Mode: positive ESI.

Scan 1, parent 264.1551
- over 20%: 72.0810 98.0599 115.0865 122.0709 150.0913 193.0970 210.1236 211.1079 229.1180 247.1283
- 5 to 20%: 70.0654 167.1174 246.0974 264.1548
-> Likely formula C10H21N3O5 ([M+H]+, ion C10H22N3O5+). Confidence 0.80. Observed at 20 s.
Assigned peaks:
- m/z 70.0654 C4H8N+
- m/z 72.0810 C4H10N+
- m/z 98.0599 C5H8NO+
- m/z 115.0865 C5H11N2O+
- m/z 122.0709 C6H8N3+
- m/z 150.0913 C9H12NO+
- m/z 167.1174 C9H15N2O+ (CH7NO4 lost)
- m/z 193.0970 C10H13N2O2+ (H9NO3 lost)
- m/z 210.1236 C10H16N3O2+ (3 H2O lost)
- m/z 211.1079 C10H15N2O3+ (2 H2O + NH3 lost)
- m/z 229.1180 C10H17N2O4+ (H2O + NH3 lost)
- m/z 247.1283 C10H19N2O5+ (NH3 lost)
- m/z 264.1548 C10H22N3O5+ (precursor)

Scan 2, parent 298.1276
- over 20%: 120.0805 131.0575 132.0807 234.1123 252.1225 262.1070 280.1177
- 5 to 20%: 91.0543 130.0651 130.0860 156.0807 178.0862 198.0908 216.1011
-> Likely formula C14H19NO6 ([M+H]+, ion C14H20NO6+). Class: Carboxylic acids and derivatives. Confidence 0.95. Observed at 30 s.
Assigned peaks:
- m/z 91.0543 C7H7+
- m/z 120.0805 C8H10N+
- m/z 130.0651 C9H8N+
- m/z 130.0860 C6H12NO2+
- m/z 132.0807 C9H10N+
- m/z 156.0807 C11H10N+
- m/z 178.0862 C10H12NO2+
- m/z 198.0908 C13H12NO+
- m/z 216.1011 C13H14NO2+ (CH6O4 lost)
- m/z 234.1123 C13H16NO3+ (CH2O2 + H2O lost)
- m/z 252.1225 C13H18NO4+ (CH2O2 lost)
- m/z 262.1070 C14H16NO4+ (2 H2O lost)
- m/z 280.1177 C14H18NO5+ (H2O lost)
Chance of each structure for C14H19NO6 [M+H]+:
- O=C(O)C(Cc1ccccc1)NCC1(O)OCC(O)C1O, p=0.24
- O=C(O)C(Cc1ccccc1)NCC(=O)C(O)C(O)CO, p=0.19
- none of these, p=0.57

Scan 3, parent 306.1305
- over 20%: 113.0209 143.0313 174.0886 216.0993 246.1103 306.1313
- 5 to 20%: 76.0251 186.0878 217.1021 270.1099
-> Likely formula C14H21NO5 ([M+Na]+, ion C14H21NNaO5+). Confidence 0.99. Observed at 37 s.
Assigned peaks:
- m/z 113.0209 C3H6NaO3+
- m/z 143.0313 C4H8NaO4+
- m/z 174.0886 C9H13NNaO+
- m/z 186.0878 C10H13NNaO+
- m/z 216.0993 C11H15NNaO2+ (C3H6O3 lost)
- m/z 246.1103 C12H17NNaO3+ (C2H4O2 lost)
- m/z 306.1313 C14H21NNaO5+ (precursor)

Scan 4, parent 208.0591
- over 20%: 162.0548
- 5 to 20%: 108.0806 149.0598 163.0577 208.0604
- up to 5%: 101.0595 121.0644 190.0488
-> Likely formula C10H9NO4 ([M+H]+, ion C10H10NO4+). Confidence 0.91. Observed at 38 s.
Assigned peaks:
- m/z 108.0806 C7H10N+ (C3O4 lost)
- m/z 121.0644 C8H9O+ (C2HNO3 lost)
- m/z 149.0598 C9H9O2+ (CHNO2 lost)
- m/z 162.0548 C9H8NO2+ (CH2O2 lost)
- m/z 190.0488 C10H8NO3+ (H2O lost)
- m/z 208.0604 C10H10NO4+ (precursor)

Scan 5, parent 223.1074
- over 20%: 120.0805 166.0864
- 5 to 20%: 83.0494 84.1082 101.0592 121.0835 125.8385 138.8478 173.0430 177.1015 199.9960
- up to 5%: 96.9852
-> Glycyl-phenylalanine, NCC(=O)NC(Cc1ccccc1)C(=O)O or a close isomer (C11H14N2O3, [M+H]+). Class: Carboxylic acids and derivatives. Confidence 0.90. Observed at 47 s.
Assigned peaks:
- m/z 83.0494 C5H7O+
- m/z 101.0592 C5H9O2+
- m/z 120.0805 C8H10N+
- m/z 166.0864 C9H12NO2+ (C2H3NO lost)
- m/z 177.1015 C10H13N2O+ (CH2O2 lost)
Chance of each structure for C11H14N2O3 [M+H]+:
- Glycyl-phenylalanine, NCC(=O)NC(Cc1ccccc1)C(=O)O, p=0.90
- none of these, p=0.10

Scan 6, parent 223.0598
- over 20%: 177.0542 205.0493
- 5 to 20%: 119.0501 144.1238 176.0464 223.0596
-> Likely formula C11H10O5 ([M+H]+, ion C11H11O5+). Confidence 0.90. Observed at 69 s.
Assigned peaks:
- m/z 177.0542 C10H9O3+ (CH2O2 lost)
- m/z 205.0493 C11H9O4+ (H2O lost)
- m/z 223.0596 C11H11O5+ (precursor)
Chance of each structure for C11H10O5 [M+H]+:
- 5-(2-carboxyethenyl)-2-methoxybenzoic acid, COc1ccc(C=CC(=O)O)cc1C(=O)O, p=0.35
- none of these, p=0.65

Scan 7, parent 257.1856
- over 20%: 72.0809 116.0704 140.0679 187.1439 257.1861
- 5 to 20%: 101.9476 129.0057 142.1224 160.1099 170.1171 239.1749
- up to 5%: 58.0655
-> The ion is C13H25N2O3+. Confidence 0.98. Observed at 134 s.
Assigned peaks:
- m/z 58.0655 C3H8N+
- m/z 72.0809 C4H10N+
- m/z 116.0704 C5H10NO2+
- m/z 142.1224 C8H16NO+
- m/z 170.1171 C9H16NO2+ (C4H9NO lost)
- m/z 187.1439 C9H19N2O2+ (C4H6O lost)
- m/z 239.1749 C13H23N2O2+ (H2O lost)
- m/z 257.1861 C13H25N2O3+ (precursor)

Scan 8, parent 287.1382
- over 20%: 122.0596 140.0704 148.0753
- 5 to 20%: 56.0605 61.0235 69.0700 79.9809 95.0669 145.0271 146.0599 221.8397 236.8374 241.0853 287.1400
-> Likely formula C16H18N2O3 ([M+H]+, ion C16H19N2O3+). Confidence 0.73. Observed at 156 s.
Assigned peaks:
- m/z 69.0700 C5H9+
- m/z 122.0596 C7H8NO+
- m/z 140.0704 C7H10NO2+
- m/z 146.0599 C9H8NO+
- m/z 148.0753 C9H10NO+
- m/z 241.0853 C15H13O3+ (CH6N2 lost)
- m/z 287.1400 C16H19N2O3+ (precursor)

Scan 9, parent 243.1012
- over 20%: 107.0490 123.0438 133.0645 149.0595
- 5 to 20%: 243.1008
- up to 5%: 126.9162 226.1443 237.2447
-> The ion is C15H15O3+. Class: Isoflavonoids. Confidence 1.00. Observed at 160 s.
Assigned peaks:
- m/z 107.0490 C7H7O+
- m/z 123.0438 C7H7O2+
- m/z 133.0645 C9H9O+
- m/z 149.0595 C9H9O2+ (C6H6O lost)
- m/z 243.1008 C15H15O3+ (precursor)

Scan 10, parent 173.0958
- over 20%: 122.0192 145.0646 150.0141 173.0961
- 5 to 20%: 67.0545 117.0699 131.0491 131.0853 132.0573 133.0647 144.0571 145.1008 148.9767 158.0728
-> The ion is C12H13O+. Confidence 0.98. Observed at 214 s.
Assigned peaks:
- m/z 67.0545 C5H7+
- m/z 117.0699 C9H9+ (C3H4O lost)
- m/z 131.0491 C9H7O+ (C3H6 lost)
- m/z 131.0853 C10H11+ (C2H2O lost)
- m/z 132.0573 C9H8O+•
- m/z 133.0647 C9H9O+ (C3H4 lost)
- m/z 144.0571 C10H8O+•
- m/z 145.0646 C10H9O+ (C2H4 lost)
- m/z 145.1008 C11H13+ (CO lost)
- m/z 158.0728 C11H10O+•
- m/z 173.0961 C12H13O+ (precursor)

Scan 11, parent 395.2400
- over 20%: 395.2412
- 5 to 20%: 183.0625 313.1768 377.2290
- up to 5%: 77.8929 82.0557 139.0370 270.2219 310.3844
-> Likely formula C20H36O6 ([M+Na]+, ion C20H36NaO6+). Confidence 0.95. Observed at 222 s.
Assigned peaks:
- m/z 139.0370 C5H8NaO3+
- m/z 183.0625 C7H12NaO4+
- m/z 377.2290 C20H34NaO5+ (H2O lost)
- m/z 395.2412 C20H36NaO6+ (precursor)

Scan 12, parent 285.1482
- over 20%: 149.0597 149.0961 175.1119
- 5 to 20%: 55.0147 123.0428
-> The ion is C18H21O3+. Confidence 1.00. Observed at 229 s.
Assigned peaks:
- m/z 149.0597 C9H9O2+
- m/z 149.0961 C10H13O+
- m/z 175.1119 C12H15O+

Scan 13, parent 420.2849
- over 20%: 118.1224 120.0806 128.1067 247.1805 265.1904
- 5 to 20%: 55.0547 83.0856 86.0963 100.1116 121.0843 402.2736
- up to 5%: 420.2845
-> Likely formula C23H37N3O4 ([M+H]+, ion C23H38N3O4+). Confidence 0.98. Observed at 260 s.
Assigned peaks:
- m/z 55.0547 C4H7+
- m/z 83.0856 C6H11+
- m/z 86.0963 C5H12N+
- m/z 100.1116 C6H14N+
- m/z 118.1224 C6H16NO+
- m/z 120.0806 C8H10N+
- m/z 128.1067 C7H14NO+
- m/z 247.1805 C15H23N2O+
- m/z 265.1904 C15H25N2O2+
- m/z 402.2736 C23H36N3O3+ (H2O lost)
- m/z 420.2845 C23H38N3O4+ (precursor)

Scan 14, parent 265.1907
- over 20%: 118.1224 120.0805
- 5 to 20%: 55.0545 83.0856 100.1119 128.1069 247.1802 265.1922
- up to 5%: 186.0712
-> The ion is C15H25N2O2+. Class: Carboxylic acids and derivatives. Confidence 0.99. Observed at 268 s.
Assigned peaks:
- m/z 55.0545 C4H7+
- m/z 83.0856 C6H11+
- m/z 100.1119 C6H14N+
- m/z 118.1224 C6H16NO+
- m/z 120.0805 C8H10N+
- m/z 128.1069 C7H14NO+
- m/z 247.1802 C15H23N2O+ (H2O lost)
- m/z 265.1922 C15H25N2O2+ (precursor)

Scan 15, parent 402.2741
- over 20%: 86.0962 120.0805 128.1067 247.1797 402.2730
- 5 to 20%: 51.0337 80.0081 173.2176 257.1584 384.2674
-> Likely formula C23H35N3O3 ([M+H]+, ion C23H36N3O3+). Confidence 0.81. Observed at 268 s.
Assigned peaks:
- m/z 86.0962 C5H12N+
- m/z 120.0805 C8H10N+
- m/z 128.1067 C7H14NO+
- m/z 247.1797 C15H23N2O+
- m/z 402.2730 C23H36N3O3+ (precursor)
Chance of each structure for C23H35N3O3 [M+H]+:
- C=CCCCC(=O)NCC(C)c1ccc(NC(=O)C(C)NC(=O)CC(C)C)cc1, p=0.12
- CCC(C)C1C(=O)N(C)C(C(C)CC)C(=O)NC(Cc2ccccc2)C(=O)N1C (in silico), p=0.06
- none of these, p=0.82

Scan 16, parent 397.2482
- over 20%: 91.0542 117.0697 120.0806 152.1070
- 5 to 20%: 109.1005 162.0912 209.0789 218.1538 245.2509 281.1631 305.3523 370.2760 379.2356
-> Likely formula C24H32N2O3 ([M+H]+, ion C24H33N2O3+). Confidence 0.98. Observed at 314 s.
Assigned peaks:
- m/z 91.0542 C7H7+
- m/z 109.1005 C8H13+
- m/z 117.0697 C9H9+
- m/z 120.0806 C8H10N+
- m/z 152.1070 C9H14NO+
- m/z 162.0912 C10H12NO+
- m/z 218.1538 C14H20NO+

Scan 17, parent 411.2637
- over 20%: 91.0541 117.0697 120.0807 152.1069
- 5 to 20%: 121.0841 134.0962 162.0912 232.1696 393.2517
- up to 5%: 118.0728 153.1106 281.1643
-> Likely formula C25H34N2O3 ([M+H]+, ion C25H35N2O3+). Class: Carboxylic acids and derivatives. Confidence 0.99. Observed at 333 s.
Assigned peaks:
- m/z 91.0541 C7H7+
- m/z 117.0697 C9H9+
- m/z 120.0807 C8H10N+
- m/z 134.0962 C9H12N+
- m/z 152.1069 C9H14NO+
- m/z 162.0912 C10H12NO+
- m/z 232.1696 C15H22NO+
Chance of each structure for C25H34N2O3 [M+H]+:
- CCCCCCC(=O)NC(Cc1ccccc1)C(=O)NC(CO)Cc1ccccc1 (in silico), p=0.18
- none of these, p=0.82

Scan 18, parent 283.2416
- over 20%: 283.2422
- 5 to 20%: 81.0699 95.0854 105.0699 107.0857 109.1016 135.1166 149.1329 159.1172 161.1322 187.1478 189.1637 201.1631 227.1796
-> The ion is C21H31+. Confidence 0.95. Observed at 379 s.
Assigned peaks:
- m/z 81.0699 C6H9+
- m/z 95.0854 C7H11+
- m/z 105.0699 C8H9+
- m/z 107.0857 C8H11+
- m/z 109.1016 C8H13+
- m/z 135.1166 C10H15+
- m/z 149.1329 C11H17+
- m/z 159.1172 C12H15+
- m/z 161.1322 C12H17+
- m/z 187.1478 C14H19+ (C7H12 lost)
- m/z 189.1637 C14H21+ (C7H10 lost)
- m/z 201.1631 C15H21+ (C6H10 lost)
- m/z 227.1796 C17H23+ (C4H8 lost)
- m/z 283.2422 C21H31+ (precursor)
Chance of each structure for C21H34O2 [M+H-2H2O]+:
- C=CC1CCC2C3C(O)CC4CC(O)CCC4(C)C3CCC12C, p=0.16
- C=CC1CCC2C3CCC4CC(O)CCC4(C)C3CC(O)C12C, p=0.09
- none of these, p=0.75

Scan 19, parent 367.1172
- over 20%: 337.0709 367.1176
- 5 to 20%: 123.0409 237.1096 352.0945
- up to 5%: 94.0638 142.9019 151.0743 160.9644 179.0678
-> Likely formula C21H18O6 ([M+H]+, ion C21H19O6+). Confidence 0.93. Observed at 383 s.
Assigned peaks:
- m/z 151.0743 C9H11O2+
- m/z 337.0709 C19H13O6+ (C2H6 lost)
- m/z 352.0945 C20H16O6+•
- m/z 367.1176 C21H19O6+ (precursor)
Chance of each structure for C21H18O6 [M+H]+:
- COc1c(-c2ccc(O)cc2)oc2c3c(cc(O)c2c1=O)OC(C)(C)C=C3 (in silico), p=0.14
- COc1c(-c2ccc(O)cc2)oc2cc3c(c(O)c2c1=O)C=CC(C)(C)O3, p=0.04
- none of these, p=0.82

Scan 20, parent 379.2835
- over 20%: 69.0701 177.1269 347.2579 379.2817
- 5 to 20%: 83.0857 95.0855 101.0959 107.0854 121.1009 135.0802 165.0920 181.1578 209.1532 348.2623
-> The ion is C23H39O4+. Confidence 0.99. Observed at 437 s.
Assigned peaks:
- m/z 69.0701 C5H9+
- m/z 83.0857 C6H11+
- m/z 95.0855 C7H11+
- m/z 101.0959 C6H13O+
- m/z 107.0854 C8H11+
- m/z 121.1009 C9H13+
- m/z 135.0802 C9H11O+
- m/z 177.1269 C12H17O+
- m/z 181.1578 C12H21O+
- m/z 209.1532 C13H21O2+
- m/z 347.2579 C22H35O3+ (CH4O lost)
- m/z 379.2817 C23H39O4+ (precursor)

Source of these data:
Organism: Ceratotherium simum simum (southern white rhinoceros)
Instrument: Q Exactive
Preparation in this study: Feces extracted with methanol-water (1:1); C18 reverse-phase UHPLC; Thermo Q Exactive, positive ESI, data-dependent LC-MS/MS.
Sample metadata: extract: methanol-water (1:1); health: healthy; method: C18 reverse phase, positive ESI, Q Exactive; sex: female; setting: zoo; latitude and longitude as deposited: 32.88 N, 117.23 W; material: feces
Dataset: SD Zoo - Rhino fecal samples 2019
MassIVE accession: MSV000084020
